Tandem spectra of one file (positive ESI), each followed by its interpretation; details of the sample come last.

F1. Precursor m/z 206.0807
VS (> 50 %): [130.0640 [C9H8N+ indolylmethyl (quinolinium)]]
S (15–50 %): [115.0550 [C9H7+ (C2H5NO3 lost)] 118.0640 [C8H8N+ (piece *c1c[nH]c2ccccc12)] 131.0683 143.0700 144.0790 [C10H10N+ (CH2O3 lost)] 170.0589 [C11H8NO+ (2 H2O lost)]]
M (4–15 %): [91.0543 [C7H7+] 105.0686 [C8H9+] 117.0549 [C5H9O3+ (C6H3N lost)] 119.0683 132.0799 [C9H10N+ (piece *Cc1c[nH]c2ccccc12)] 133.0817 142.0653 [C10H8N+ (CH2O2 + H2O lost)] 146.0576 160.0721 188.0847]
W (≤ 4 %): [144.0458]
Best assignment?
C11H11NO3, seen as [M+H]+. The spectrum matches Indolelactic acid, O=C(O)C(O)Cc1c[nH]c2ccccc12 (MSI level 2). Compound class: Indoles and derivatives. tR 174 s.

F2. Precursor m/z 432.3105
VS (> 50 %): [158.0826 [C7H12NO3+] 201.1638 [C15H21+] 215.1799 [C16H23+] 339.2651 [C24H35O+ (C2H7NO3 lost)] 414.2985 [C26H40NO3+ (H2O lost)]]
S (15–50 %): [133.1016 [C10H13+] 147.1169 [C11H15+] 149.1314 [C11H17+] 161.1306 [C12H17+] 175.1460 [C13H19+] 185.1319 [C14H17+] 189.1635 [C14H21+] 199.1473 [C15H19+] 209.1325 [C16H17+] 213.1623 [C16H21+] 227.1441 [C16H19O+] 321.2581 [C24H33+] 337.2553 [C24H33O+ (C2H9NO3 lost)]]
Best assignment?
Ion formula C26H42NO4+; adduct and structure open. Class: Steroids and steroid derivatives. tR 285 s.

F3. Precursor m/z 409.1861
VS (> 50 %): [188.0701 [C11H10NO2+]]
S (15–50 %): [146.0594 [C9H8NO+]]
M (4–15 %): [144.0792 [C10H10N+] 159.0918 [C10H11N2+] 189.0730 205.0955 [C11H13N2O2+]]
W (≤ 4 %): [132.0799 147.0641 170.0606]
Identity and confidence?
Ion formula C22H25N4O4+; adduct and structure open. Class: Indoles and derivatives. tR 52 s.
Chance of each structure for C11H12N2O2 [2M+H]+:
- Tryptophan, NC(Cc1c[nH]c2ccccc12)C(=O)O (30%)
- other (70%)

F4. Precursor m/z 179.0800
VS (> 50 %): [106.0634 [C7H8N+ (C2H3NO2 lost)] 134.0585 [C8H8NO+ (CH3NO lost)]]
M (4–15 %): [91.0384 91.0544 [C7H7+ (C2H4N2O2 lost)] 104.0510 [C7H6N+ (C2H5NO2 lost)] 105.0564 107.0735 133.0512 135.0624 162.0574]
W (≤ 4 %): [77.0408 80.0529 80.9445 128.9470 132.0457]
Annotation?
Ion formula C9H11N2O2+; adduct and structure open. tR 175 s.

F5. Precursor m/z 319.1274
VS (> 50 %): [226.0726 241.0959 [C14H13N2O2+ (C2H6O3 lost)]]
S (15–50 %): [212.0951 213.1017 [C13H13N2O+] 227.1152 229.0964 [C13H13N2O2+ (C3H6O3 lost)] 240.0883 255.1136 [C15H15N2O2+ (CH2O2 + H2O lost)] 256.0975 [C15H14NO3+ (CH5NO2 lost)] 283.1072 [C16H15N2O3+ (2 H2O lost)]]
M (4–15 %): [162.0546 [C9H8NO2+] 198.0786 200.1056 [C13H14NO+] 225.0648 [C13H9N2O2+ (C3H10O3 lost)] 227.0876 228.1002 [C14H14NO2+ (C2H5NO3 lost)] 242.0977 257.1002]
What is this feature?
Likely formula C16H18N2O5 ([M+H]+, ion C16H19N2O5+). tR 204 s.
Chance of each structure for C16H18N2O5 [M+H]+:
- C=CC1=C(C)C(O)(C=C2NC(=O)C(CCC(=O)O)=C2C)NC1=O (9%)
- C=CC1=C(C)C(=O)NC1(O)C=C1NC(=O)C(CCC(=O)O)=C1C (8%)
- C=CC1=C(C)C(=O)NC1=CC1(O)NC(=O)C(CCC(=O)O)=C1C (5%)
- other (78%)

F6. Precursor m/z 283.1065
VS (> 50 %): [198.0770 211.0851 [C13H11N2O+ (C3H4O2 lost)] 212.0949 213.0995 [C13H13N2O+ (C3H2O2 lost)] 240.0883 241.0964 [C14H13N2O2+ (C2H2O lost)]]
S (15–50 %): [170.0862 184.0968 185.1058 [C12H13N2+ (C4H2O3 lost)] 197.0733 199.0863 [C12H11N2O+ (C4H4O2 lost)] 210.0896 [C14H12NO+ (C2H3NO2 lost)] 225.0642 [C13H9N2O2+ (C3H6O lost)] 226.0727 227.1164 [C14H15N2O+ (C2O2 lost)] 239.0817 [C14H11N2O2+ (C2H4O lost)] 255.1109 [C15H15N2O2+ (CO lost)]]
M (4–15 %): [223.0839 [C14H11N2O+ (C2H4O2 lost)]]
What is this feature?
Ion formula C16H15N2O3+; adduct and structure open. tR 265 s.

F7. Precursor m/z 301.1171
VS (> 50 %): [198.0795 212.0950 213.1008 [C13H13N2O+ (C3H4O3 lost)] 226.0717 240.0880 241.0960 [C14H13N2O2+ (C2H4O2 lost)]]
S (15–50 %): [197.0703 [C12H9N2O+] 211.0867 [C13H11N2O+ (C3H6O3 lost)] 212.1317 225.0653 [C13H9N2O2+ (C3H8O2 lost)] 225.1009 [C14H13N2O+ (C2H4O3 lost)] 226.1062 227.0787 [C13H11N2O2+ (C3H6O2 lost)] 227.1167 [C14H15N2O+ (C2H2O3 lost)] 239.1189 [C15H15N2O+ (CH2O3 lost)] 242.0985 255.1127 [C15H15N2O2+ (CH2O2 lost)] 299.1356]
Annotation?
Likely formula C16H16N2O4 ([M+H]+, ion C16H17N2O4+). tR 231 s.

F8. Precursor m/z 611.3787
VS (> 50 %): [381.3156 [C27H41O+]]
S (15–50 %): [299.1396 [C22H19O+] 363.3071 [C20H43O5+] 382.3162 399.3215 [C27H43O2+] 557.3491 [C33H49O7+ (3 H2O lost)]]
M (4–15 %): [145.1029 148.0757 159.1158 [C12H15+] 213.1655 [C16H21+] 253.1945 [C19H25+] 255.2123 [C19H27+] 269.1316 [C21H17+] 271.1029 [C9H19O9+] 281.2235 [C21H29+] 285.1219 287.1423 [C21H19O+] 364.3071]
Identity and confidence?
Ion formula C33H55O10+; adduct and structure open. Class: Steroids and steroid derivatives. tR 296 s.

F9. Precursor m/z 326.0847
VS (> 50 %): [291.1151 326.0847 [C18H14ClFN3+ precursor]]
S (15–50 %): [244.0320 [C14H8ClFN+ (C4H6N2 lost)] 249.0788 [C16H10FN2+ (C2H4ClN lost)] 290.1059 [C18H13FN3+ (HCl lost)] 292.1232]
M (4–15 %): [209.0615 230.0781 239.0820 239.1197 244.0074 245.0415 250.0863 255.0718 270.1080 285.0584 [C16H11ClFN2+ (C2H3N lost)] 293.1199 299.1386]
What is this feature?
Level 3: C18H13ClFN3 | [M+H]+ | Midazolam or isomer | Cc1ncc2n1-c1ccc(Cl)cc1C(c1ccccc1F)=NC2. tR 240 s.

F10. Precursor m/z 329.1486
VS (> 50 %): [227.1177 [C14H15N2O+]]
S (15–50 %): [199.1220 [C13H15N2+] 212.0941 228.1200 255.1105 [C15H15N2O2+ (C3H6O2 lost)]]
M (4–15 %): [145.0745 [C9H9N2+] 166.0849 [C9H12NO2+] 182.0950 [C13H12N+] 199.0901 200.1063 [C13H14NO+] 211.0851 [C13H11N2O+] 213.0985 224.1091 225.1012 [C14H13N2O+] 239.1143 256.1179 269.1269 [C16H17N2O2+ (C2H4O2 lost)] 299.1403 [C17H19N2O3+ (CH2O lost)]]
Best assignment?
Likely formula C18H20N2O4 ([M+H]+, ion C18H21N2O4+). tR 279 s.
Chance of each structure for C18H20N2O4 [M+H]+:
- C=CC1=C(C)C(=O)NC1=Cc1[nH]c(C=O)c(CCC(=O)OC)c1C (18%)
- C=CC1=C(C)C(=Cc2[nH]c(C=O)c(CCC(=O)OC)c2C)NC1=O (6%)
- CCC1=C2CCc3c([nH]c(C=O)c3CCC(=O)OC)C=C2NC1=O (3%)
- other (73%)

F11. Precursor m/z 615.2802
VS (> 50 %): [255.1123 [C15H15N2O2+] 315.1339]
S (15–50 %): [283.1078 285.1221 [C16H17N2O3+] 299.1382 [C17H19N2O3+] 301.1524]
M (4–15 %): [224.1075 [C15H14NO+] 225.1045 256.1157 267.1136 284.1189 [C19H14N3+] 286.1235 300.1461 301.1191 302.1591 [C14H24NO6+] 316.1378 425.1707 615.2838 [C34H39N4O7+ precursor]]
What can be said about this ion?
Likely formula C34H38N4O7 ([M+H]+, ion C34H39N4O7+). tR 244 s.

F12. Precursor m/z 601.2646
VS (> 50 %): [255.1121 [C15H15N2O2+] 285.1241 301.1173 [C16H17N2O4+]]
S (15–50 %): [256.1163 283.1085 286.1262 299.1396 300.1443 [C14H22NO6+] 301.1525 302.1214]
M (4–15 %): [224.1070 [C15H14NO+] 225.1047 257.1252 267.1137 284.1245 393.1429 411.1487 [C24H19N4O3+] 601.2618 [C33H37N4O7+ precursor]]
Identity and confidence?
Likely formula C33H36N4O7 ([M+H]+, ion C33H37N4O7+). Class: Tetrapyrroles and derivatives. tR 228 s.

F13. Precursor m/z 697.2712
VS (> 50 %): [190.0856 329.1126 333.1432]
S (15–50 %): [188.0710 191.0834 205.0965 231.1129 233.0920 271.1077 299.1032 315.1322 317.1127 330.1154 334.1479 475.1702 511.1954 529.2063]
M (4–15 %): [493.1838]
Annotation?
No confident match or formula. tR 297 s.

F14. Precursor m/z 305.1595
VS (> 50 %): [129.0178 [C5H5O4+] 139.0022]
S (15–50 %): [111.0081 [C5H3O3+] 157.0117 [C6H5O5+]]
M (4–15 %): [140.0025 185.0814 [C9H13O4+] 237.1038]
W (≤ 4 %): [130.0190]
Which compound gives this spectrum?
Likely formula C14H24O7 ([M+H]+, ion C14H25O7+). tR 302 s.
Chance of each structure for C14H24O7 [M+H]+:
- CCCCOC(=O)CC(O)(CC(=O)OCC)C(=O)OCC (6%)
- 5-butoxy-3-butoxycarbonyl-3-hydroxy-5-oxopentanoic acid, CCCCOC(=O)CC(O)(CC(=O)O)C(=O)OCCCC (5%)
- 1,3-Dibutyl citrate, CCCCOC(=O)CC(O)(CC(=O)OCCCC)C(=O)O (5%)
- other (84%)

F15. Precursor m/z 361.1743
VS (> 50 %): [241.0964 [C14H13N2O2+] 255.1120 [C15H15N2O2+]]
S (15–50 %): [213.1030 [C13H13N2O+] 226.0726 227.1185 [C14H15N2O+] 240.0885 242.0996 283.1048 [C16H15N2O3+ (C3H10O2 lost)]]
M (4–15 %): [210.0896 [C14H12NO+] 212.0973 213.0658 [C12H9N2O2+] 227.0792 [C13H11N2O2+] 229.0954 [C13H13N2O2+] 238.0825 239.0796 256.1138 268.0862 284.1115]
What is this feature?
Likely formula C19H24N2O5 ([M+H]+, ion C19H25N2O5+). tR 278 s.

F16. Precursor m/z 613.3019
VS (> 50 %): [313.1547]
S (15–50 %): [299.1389 314.1577]
M (4–15 %): [227.1181 [C14H15N2O+] 267.1150 285.1242 296.1270 [C18H18NO3+] 297.1254 300.1419 315.1623 596.2783 [C35H38N3O6+ (NH3 lost)] 597.2868 613.3027 [C35H41N4O6+ precursor]]
W (≤ 4 %): [239.1203 285.1623 301.1570 311.1426 522.2384]
Identity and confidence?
Likely formula C35H40N4O6 ([M+H]+, ion C35H41N4O6+). Class: Tetrapyrroles and derivatives. tR 305 s.
Chance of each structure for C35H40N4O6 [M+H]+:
- C=CC1=C(C)C(=Cc2[nH]c(CC3N=C(C=C4NC(=O)C(C)=C4C=C)C(C)=C3CCC(=O)OC)c(CCC(=O)OC)c2C)NC1=O (in silico) (13%)
- other (87%)

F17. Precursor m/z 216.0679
VS (> 50 %): [138.0540 [C7H8NO2+ (C2H6OS lost)]]
S (15–50 %): [136.0379 [C7H6NO2+ (C2H8OS lost)] 154.0496 [C7H8NO3+ (C2H6S lost)]]
M (4–15 %): [122.0594 [C7H8NO+ (C2H6O2S lost)] 139.0579 152.0698 [C8H10NO2+ (CH4OS lost)]]
W (≤ 4 %): [94.0642 106.0642]
Annotation?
Likely formula C9H13NO3S ([M+H]+, ion C9H14NO3S+). Class: Pyridines and derivatives. tR 29 s.
Chance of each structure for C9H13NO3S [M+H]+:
- 3,4-dimethoxy-2-(methylsulfinylmethyl)pyridine, COc1ccnc(CS(C)=O)c1OC (36%)
- other (64%)

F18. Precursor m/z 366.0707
VS (> 50 %): [366.0708 [C16H14F2N3O3S+ precursor]]
M (4–15 %): [92.0490 122.0591 152.0695 293.0729 307.0881 [C15H13F2N2O3+ (CHNS lost)] 318.0663 [C15H10F2N3O3+ (CH4S lost)] 335.0524 336.0224 [C14H8F2N3O3S+ (C2H6 lost)]]
W (≤ 4 %): [140.0699 153.0713 216.0176 229.0238 319.0733 320.0264 [C14H8F2N3O2S+ (C2H6O lost)] 333.0365 334.0458 [C15H10F2N3O2S+ (CH4O lost)] 351.0530]
What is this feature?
Ion formula C16H14F2N3O3S+; adduct and structure open. Class: Benzimidazoles. tR 225 s.

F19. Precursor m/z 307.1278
VS (> 50 %): [229.0962 [C13H13N2O2+ (C2H6O3 lost)]]
S (15–50 %): [201.1021 [C12H13N2O+]]
M (4–15 %): [202.1133 230.0960 275.1011 [C14H15N2O4+ (CH4O lost)] 276.1038]
W (≤ 4 %): [97.0934 219.1711 255.0976 258.0960]
Annotation?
Ion formula C15H19N2O5+; adduct and structure open. tR 264 s.

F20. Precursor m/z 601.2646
VS (> 50 %): [299.1382 [C17H19N2O3+]]
S (15–50 %): [300.1416]
M (4–15 %): [271.1425 285.1237]
W (≤ 4 %): [243.1107 286.1257 297.1210 303.1325 583.2422]
Annotation?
Likely formula C33H36N4O7 ([M+H]+, ion C33H37N4O7+). Class: Tetrapyrroles and derivatives. tR 275 s.

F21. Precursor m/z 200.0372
VS (> 50 %): [110.0056 [C5H4NS+ (C3H6O3 lost)] 137.9992 [C6H4NOS+ (C2H6O2 lost)] 138.0531 [C7H8NO2+ (CH2OS lost)] 139.0071 153.9953 [C6H4NO2S+ (C2H6O lost)] 156.0110 [C6H6NO2S+ (C2H4O lost)] 167.0033 168.0095 [C7H6NO2S+ (CH4O lost)] 200.0374 [C8H10NO3S+ precursor]]
S (15–50 %): [110.0594 [C6H8NO+ (C2H2O2S lost)] 111.0132 136.0393 [C7H6NO2+ (CH4OS lost)] 150.0542 [C8H8NO2+ (H2OS lost)] 154.0286 168.0654 [C8H10NO3+ (S lost)] 182.0266 [C8H8NO2S+ (H2O lost)]]
M (4–15 %): [126.0014 [C5H4NOS+ (C3H6O2 lost)] 169.9901 [C6H4NO3S+ (C2H6 lost)]]
Annotation?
Ion formula C8H10NO3S+; adduct and structure open. tR 225 s.

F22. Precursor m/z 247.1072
VS (> 50 %): [132.0799 [C9H10N+ (piece *Cc1c[nH]c2ccccc12)] 146.0592 [C9H8NO+] 159.0909 [C10H11N2+ tryptophan immonium] 188.0705 [C11H10NO2+ (piece *C(Cc1c[nH]c2ccccc12)C(=O)O)]]
S (15–50 %): [115.0540 [C9H7+] 118.0641 [C8H8N+ (piece *c1c[nH]c2ccccc12)] 130.0643 [C9H8N+ indolylmethyl (quinolinium)] 142.0643 [C10H8N+] 143.0710 [C7H11O3+] 144.0790 [C10H10N+] 170.0595 [C11H8NO+ (C2H7NO2 lost)]]
M (4–15 %): [117.0579 131.0679 133.0836 160.0758 [C10H10NO+ (C3H5NO2 lost)] 160.0938 171.0628 189.0735]
Best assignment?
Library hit: N-Acetyltryptophan; C13H14N2O3; [M+H]+; CC(O)=NC(Cc1c[nH]c2ccccc12)C(=O)O. Class: Organic acids and derivatives > Carboxylic acids and derivatives. tR 186 s.

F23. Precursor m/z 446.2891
VS (> 50 %): [177.1279 [C12H17O+] 335.2367 [C24H31O+] 353.2485 [C24H33O2+ (C2H7NO3 lost)]]
S (15–50 %): [97.0650 [C6H9O+] 145.1007 [C11H13+] 147.1166 [C11H15+] 157.1037 159.1164 [C12H15+] 173.1322 [C13H17+] 175.1105 [C12H15O+] 183.1145 [C14H15+] 185.1335 [C14H17+] 189.1264 [C13H17O+] 211.1484 [C16H19+] 215.1447 [C15H19O+] 229.1576 [C16H21O+] 410.2678 [C26H36NO3+ (2 H2O lost)] 428.2765 [C26H38NO4+ (H2O lost)]]
Annotation?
Ion formula C26H40NO5+; adduct and structure open. Class: Steroids and steroid derivatives. tR 294 s.
Chance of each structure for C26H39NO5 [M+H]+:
- CC(CCC(=O)NCC(=O)O)C1CCC2C3C(=O)C=C4CC(O)CCC4(C)C3CCC12C (14%)
- other (86%)

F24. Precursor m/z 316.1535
VS (> 50 %): [241.1078 298.1413 [C18H20NO3+ (H2O lost)]]
S (15–50 %): [175.0764 [C11H11O2+] 187.0756 [C12H11O2+] 210.0910 224.1075 [C15H14NO+ (C3H8O3 lost)] 242.1063 256.1339 [C16H18NO2+ (C2H4O2 lost)] 299.1454]
M (4–15 %): [159.0134 181.0648 [C13H9O+] 182.0964 198.0650 199.0785 213.0924 [C14H13O2+] 240.1025 [C15H14NO2+ (C3H8O2 lost)] 252.1042 280.1333 [C18H18NO2+ (2 H2O lost)]]
Which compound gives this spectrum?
Tentative: oxycodone (C18H21NO4, [M+H]+), COc1ccc2c3c1OC1C(=O)CCC4(O)C(C2)N(C)CCC314, or a close isomer. Compound class: Benzenoids > Phenanthrenes and derivatives. tR 98 s.

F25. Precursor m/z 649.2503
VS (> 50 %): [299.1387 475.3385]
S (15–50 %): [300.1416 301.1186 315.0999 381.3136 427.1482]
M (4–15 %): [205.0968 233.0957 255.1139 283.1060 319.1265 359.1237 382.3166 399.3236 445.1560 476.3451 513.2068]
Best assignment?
Unassigned. tR 296 s.

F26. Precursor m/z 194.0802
VS (> 50 %): [130.0646 [C9H8N+ (CH2O2 + H2O lost)]]
S (15–50 %): [106.0644 [C7H8N+ (C3H4O3 lost)] 107.0482 [C7H7O+ (C3H5NO2 lost)] 135.0440 [C8H7O2+ (C2H5NO lost)] 148.0761 [C9H10NO+ (CH2O2 lost)]]
M (4–15 %): [104.0554 120.0460 120.0798 [C8H10N+ (C2H2O3 lost)] 131.0712 136.0427 136.0771 [C8H10NO+ (C2H2O2 lost)] 138.0518]
Identity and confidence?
Likely formula C10H11NO3 ([M+H]+, ion C10H12NO3+). tR 190 s.
Chance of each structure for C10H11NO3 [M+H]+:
- 4-(2-aminophenyl)-4-oxobutanoic acid, Nc1ccccc1C(=O)CCC(=O)O (46%)
- other (54%)

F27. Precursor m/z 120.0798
VS (> 50 %): [103.0537 [C8H7+ (NH3 lost)]]
S (15–50 %): [91.0531 [C7H7+ (CH3N lost)]]
M (4–15 %): [102.0465 104.0528 118.0629 120.0785 [C8H10N+ precursor]]
W (≤ 4 %): [92.0573 93.0739]
What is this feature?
Ion formula C8H10N+; adduct and structure open. tR 28 s.

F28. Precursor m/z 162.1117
VS (> 50 %): [102.0897 [C5H12NO+ (C2H4O2 lost)] 103.0395 [C4H7O3+ (C3H9N lost)]]
S (15–50 %): [162.1128 [C7H16NO3+ precursor]]
M (4–15 %): [102.0664 103.0895]
What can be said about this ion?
Ion formula C7H16NO3+; adduct and structure open. Class: Organonitrogen compounds. tR 17 s.

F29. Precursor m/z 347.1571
VS (> 50 %): [241.0970 [C14H13N2O2+]]
S (15–50 %): [213.1010 [C13H13N2O+] 226.0741 242.1035 [C11H16NO5+] 255.1107 [C15H15N2O2+ (C3H8O3 lost)] 283.1082 [C16H15N2O3+ (C2H8O2 lost)]]
M (4–15 %): [198.0894 [C13H12NO+] 210.0945 212.0999 214.1063 227.0836 227.1187 [C14H15N2O+] 229.0964 [C13H13N2O2+] 239.0854 240.0871 [C11H14NO5+] 256.0954 [C15H14NO3+ (C3H9NO2 lost)] 284.1142 285.1186]
Best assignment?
Likely formula C18H22N2O5 ([M+H]+, ion C18H23N2O5+). tR 251 s.

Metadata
Sample origin: Homo sapiens
Acquired on: maXis
Material: plasma
Dataset: S aureus infection biomarkers
Repository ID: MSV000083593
